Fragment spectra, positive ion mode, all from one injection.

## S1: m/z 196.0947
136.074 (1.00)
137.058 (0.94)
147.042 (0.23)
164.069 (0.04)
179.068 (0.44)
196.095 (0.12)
Composition C10H14NO3+; not identified further. (p = 1.00). RT 1.7 min.
Fragment ions: 196.095 = C10H14NO3+ (precursor); 179.068 = C10H11O3+ loss of NH3; 164.069 = C9H10NO2+ loss of CH4O; 147.042 = C9H7O2+ loss of CH7NO; 137.058 = C8H9O2+ loss of C2H5NO; 136.074 = C8H10NO+ loss of C2H4O2

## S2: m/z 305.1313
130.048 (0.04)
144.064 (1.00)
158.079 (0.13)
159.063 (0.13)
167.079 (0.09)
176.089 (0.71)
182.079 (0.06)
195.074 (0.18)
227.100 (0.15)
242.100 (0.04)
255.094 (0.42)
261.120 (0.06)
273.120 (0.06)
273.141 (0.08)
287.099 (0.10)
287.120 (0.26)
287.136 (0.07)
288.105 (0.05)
Likely formula C12H20N2O7 ([M+H]+, ion C12H21N2O7+). (p = 1.00). RT 1.8 min.
Fragment ions: 288.105 = C12H18NO7+ loss of NH3; 287.120 = C12H19N2O6+ loss of H2O; 255.094 = C11H15N2O5+ loss of CH6O2; 242.100 = C11H16NO5+ loss of CH5NO2; 227.100 = C10H15N2O4+ loss of C2H6O3; 195.074 = C9H11N2O3+; 182.079 = C9H12NO3+; 176.089 = C7H14NO4+; 167.079 = C8H11N2O2+; 159.063 = C7H11O4+; 158.079 = C7H12NO3+; 144.064 = C6H10NO3+; 130.048 = C5H8NO3+

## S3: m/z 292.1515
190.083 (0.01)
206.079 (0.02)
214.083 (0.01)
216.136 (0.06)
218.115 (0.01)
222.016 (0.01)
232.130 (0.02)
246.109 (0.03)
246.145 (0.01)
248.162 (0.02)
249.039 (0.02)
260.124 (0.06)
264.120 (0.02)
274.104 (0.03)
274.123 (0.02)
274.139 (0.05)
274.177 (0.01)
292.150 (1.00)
Composition C16H22NO4+; not identified further. (p = 1.00). RT 2.0 min.
Fragment ions: 292.150 = C16H22NO4+ (precursor); 264.120 = C14H18NO4+ loss of C2H4; 260.124 = C15H18NO3+ loss of CH4O; 248.162 = C15H22NO2+ loss of CO2; 246.145 = C15H20NO2+ loss of CH2O2; 246.109 = C14H16NO3+ loss of C2H6O; 232.130 = C14H18NO2+ loss of C2H4O2; 218.115 = C13H16NO2+ loss of C3H6O2; 216.136 = C14H18NO+ loss of C2H4O3; 214.083 = C13H12NO2+ loss of C3H10O2; 206.079 = C11H12NO3+ loss of C5H10O; 190.083 = C11H12NO2+

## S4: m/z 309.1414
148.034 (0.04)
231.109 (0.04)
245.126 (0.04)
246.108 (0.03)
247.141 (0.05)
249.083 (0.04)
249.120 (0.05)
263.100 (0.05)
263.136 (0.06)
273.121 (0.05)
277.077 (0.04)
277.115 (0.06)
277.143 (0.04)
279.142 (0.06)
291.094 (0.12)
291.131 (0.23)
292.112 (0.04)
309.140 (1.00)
Composition C15H21N2O5+; not identified further. (p = 0.99). RT 1.8 min.
Fragment ions: 309.140 = C15H21N2O5+ (precursor); 291.131 = C15H19N2O4+ loss of H2O; 277.115 = C14H17N2O4+ loss of CH4O; 273.121 = C15H17N2O3+ loss of 2 H2O; 263.136 = C14H19N2O3+ loss of CH2O2; 263.100 = C13H15N2O4+ loss of C2H6O; 249.120 = C13H17N2O3+ loss of C2H4O2; 249.083 = C12H13N2O4+ loss of C3H8O; 247.141 = C14H19N2O2+ loss of CH2O3; 245.126 = C14H17N2O2+ loss of CH2O2 + H2O; 231.109 = C13H15N2O2+ loss of C2H6O3

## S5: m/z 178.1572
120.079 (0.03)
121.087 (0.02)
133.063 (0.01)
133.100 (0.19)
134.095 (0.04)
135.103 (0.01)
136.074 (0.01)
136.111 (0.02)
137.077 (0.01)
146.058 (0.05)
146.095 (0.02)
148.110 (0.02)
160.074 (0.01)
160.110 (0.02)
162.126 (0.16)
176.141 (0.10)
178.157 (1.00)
Likely formula C12H19N ([M+H]+, ion C12H20N+). (p = 0.96). RT 1.7 min.
Possible structures for C12H19N [M+H]+ (probability): 2,6-Diisopropylaniline, CC(C)c1cccc(C(C)C)c1N 30%; none of these 70%
Fragment ions: 178.157 = C12H20N+ (precursor); 162.126 = C11H16N+ loss of CH4; 148.110 = C10H14N+ loss of C2H6; 136.111 = C9H14N+ loss of C3H6; 134.095 = C9H12N+ loss of C3H8; 133.100 = C10H13+ loss of C2H7N; 120.079 = C8H10N+ loss of C4H10

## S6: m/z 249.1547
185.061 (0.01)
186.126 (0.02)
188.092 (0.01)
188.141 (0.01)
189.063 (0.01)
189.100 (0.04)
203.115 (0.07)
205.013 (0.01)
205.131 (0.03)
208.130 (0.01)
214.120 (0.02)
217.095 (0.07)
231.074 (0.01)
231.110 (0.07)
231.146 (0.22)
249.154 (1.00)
Not annotated. RT 1.9 min.

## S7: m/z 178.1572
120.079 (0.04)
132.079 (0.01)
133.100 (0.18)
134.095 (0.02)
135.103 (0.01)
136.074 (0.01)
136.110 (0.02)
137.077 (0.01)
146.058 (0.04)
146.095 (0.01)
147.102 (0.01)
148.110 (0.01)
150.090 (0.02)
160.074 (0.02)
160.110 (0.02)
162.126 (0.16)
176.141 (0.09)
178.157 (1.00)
Likely formula C12H19N ([M+H]+, ion C12H20N+). (p = 0.96). RT 1.9 min.
Possible structures for C12H19N [M+H]+ (probability): 2,6-Diisopropylaniline, CC(C)c1cccc(C(C)C)c1N 30%; none of these 70%
Fragment ions: 178.157 = C12H20N+ (precursor); 162.126 = C11H16N+ loss of CH4; 148.110 = C10H14N+ loss of C2H6; 136.110 = C9H14N+ loss of C3H6; 134.095 = C9H12N+ loss of C3H8; 133.100 = C10H13+ loss of C2H7N; 120.079 = C8H10N+ loss of C4H10

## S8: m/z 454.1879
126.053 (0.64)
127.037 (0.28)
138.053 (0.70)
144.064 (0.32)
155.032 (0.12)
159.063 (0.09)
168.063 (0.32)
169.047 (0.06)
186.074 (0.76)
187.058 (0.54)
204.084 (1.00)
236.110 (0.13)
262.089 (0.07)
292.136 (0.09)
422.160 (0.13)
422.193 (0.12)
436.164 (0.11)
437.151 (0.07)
Likely formula C18H31NO12 ([M+H]+, ion C18H32NO12+). (p = 0.95). RT 1.9 min.
Fragment ions: 422.160 = C17H28NO11+ loss of CH4O; 292.136 = C12H22NO7+; 262.089 = C10H16NO7+; 236.110 = C9H18NO6+; 204.084 = C8H14NO5+; 187.058 = C8H11O5+; 186.074 = C8H12NO4+; 169.047 = C8H9O4+; 168.063 = C8H10NO3+; 159.063 = C7H11O4+; 155.032 = C7H7O4+; 144.064 = C6H10NO3+; 138.053 = C7H8NO2+; 127.037 = C6H7O3+; 126.053 = C6H8NO2+

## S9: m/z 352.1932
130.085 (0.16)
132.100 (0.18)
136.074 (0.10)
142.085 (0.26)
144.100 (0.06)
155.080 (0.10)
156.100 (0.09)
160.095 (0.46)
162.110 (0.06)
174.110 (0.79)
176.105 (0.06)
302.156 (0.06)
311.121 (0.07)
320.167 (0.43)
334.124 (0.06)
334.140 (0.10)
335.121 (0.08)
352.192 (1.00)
Best ion formula, uncertain: C15H30NO8+. (p = 0.52). RT 1.7 min.
Fragment ions: 352.192 = C15H30NO8+ (precursor); 320.167 = C14H26NO7+ loss of CH4O; 302.156 = C14H24NO6+ loss of CH6O2; 176.105 = C11H14NO+; 174.110 = C8H16NO3+; 162.110 = C7H16NO3+; 160.095 = C7H14NO3+; 156.100 = C8H14NO2+; 144.100 = C7H14NO2+; 142.085 = C7H12NO2+; 136.074 = C8H10NO+; 132.100 = C6H14NO2+; 130.085 = C6H12NO2+

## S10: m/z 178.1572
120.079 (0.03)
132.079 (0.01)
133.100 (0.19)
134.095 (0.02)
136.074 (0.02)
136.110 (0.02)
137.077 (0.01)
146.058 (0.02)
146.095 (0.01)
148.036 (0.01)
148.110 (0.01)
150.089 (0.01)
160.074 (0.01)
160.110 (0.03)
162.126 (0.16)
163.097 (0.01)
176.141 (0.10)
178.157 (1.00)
Likely formula C12H19N ([M+H]+, ion C12H20N+). (p = 0.97). RT 1.8 min.
Possible structures for C12H19N [M+H]+ (probability): 2,6-Diisopropylaniline, CC(C)c1cccc(C(C)C)c1N 30%; none of these 70%
Fragment ions: 178.157 = C12H20N+ (precursor); 162.126 = C11H16N+ loss of CH4; 148.110 = C10H14N+ loss of C2H6; 136.110 = C9H14N+ loss of C3H6; 134.095 = C9H12N+ loss of C3H8; 133.100 = C10H13+ loss of C2H7N; 120.079 = C8H10N+ loss of C4H10

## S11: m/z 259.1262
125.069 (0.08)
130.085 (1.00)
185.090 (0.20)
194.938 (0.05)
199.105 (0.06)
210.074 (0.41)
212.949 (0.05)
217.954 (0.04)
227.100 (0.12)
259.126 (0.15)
Likely formula C11H18N2O5 ([M+H]+, ion C11H19N2O5+). (p = 0.91). RT 1.8 min.
Fragment ions: 259.126 = C11H19N2O5+ (precursor); 227.100 = C10H15N2O4+ loss of CH4O; 210.074 = C10H12NO4+ loss of CH7NO; 199.105 = C9H15N2O3+ loss of C2H4O2; 185.090 = C8H13N2O3+ loss of C3H6O2; 130.085 = C6H12NO2+; 125.069 = C6H9N2O+

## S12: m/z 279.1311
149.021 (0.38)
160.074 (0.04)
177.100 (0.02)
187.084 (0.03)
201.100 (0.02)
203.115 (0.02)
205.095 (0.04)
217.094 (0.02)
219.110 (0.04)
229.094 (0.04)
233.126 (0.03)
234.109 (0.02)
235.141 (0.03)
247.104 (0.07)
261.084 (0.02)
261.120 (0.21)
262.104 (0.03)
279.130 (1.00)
Composition C14H19N2O4+; not identified further. (p = 0.97). RT 1.9 min.
Fragment ions: 279.130 = C14H19N2O4+ (precursor); 262.104 = C14H16NO4+ loss of NH3; 261.120 = C14H17N2O3+ loss of H2O; 247.104 = C13H15N2O3+ loss of CH4O; 235.141 = C13H19N2O2+ loss of CO2; 234.109 = C13H16NO3+ loss of CH3NO; 233.126 = C13H17N2O2+ loss of CH2O2; 229.094 = C13H13N2O2+ loss of CH6O2; 219.110 = C12H15N2O2+ loss of C2H4O2; 217.094 = C12H13N2O2+ loss of C2H6O2; 205.095 = C11H13N2O2+ loss of C3H6O2; 203.115 = C12H15N2O+ loss of C2H4O3; 201.100 = C12H13N2O+ loss of C2H6O3; 187.084 = C11H11N2O+ loss of C3H8O3; 177.100 = C10H13N2O+; 160.074 = C10H10NO+; 149.021 = C8H5O3+

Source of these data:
Listed for the study as a whole: Synechococcus, environmental samples
MS platform: Orbitrap Fusion
Preparation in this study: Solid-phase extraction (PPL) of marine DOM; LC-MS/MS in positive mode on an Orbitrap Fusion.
Method: positive mode MS2, Orbitrap Fusion
Material: algal extract diluted in marine DOM
Title: DOM Interlab-LCMS 2021 - lab20
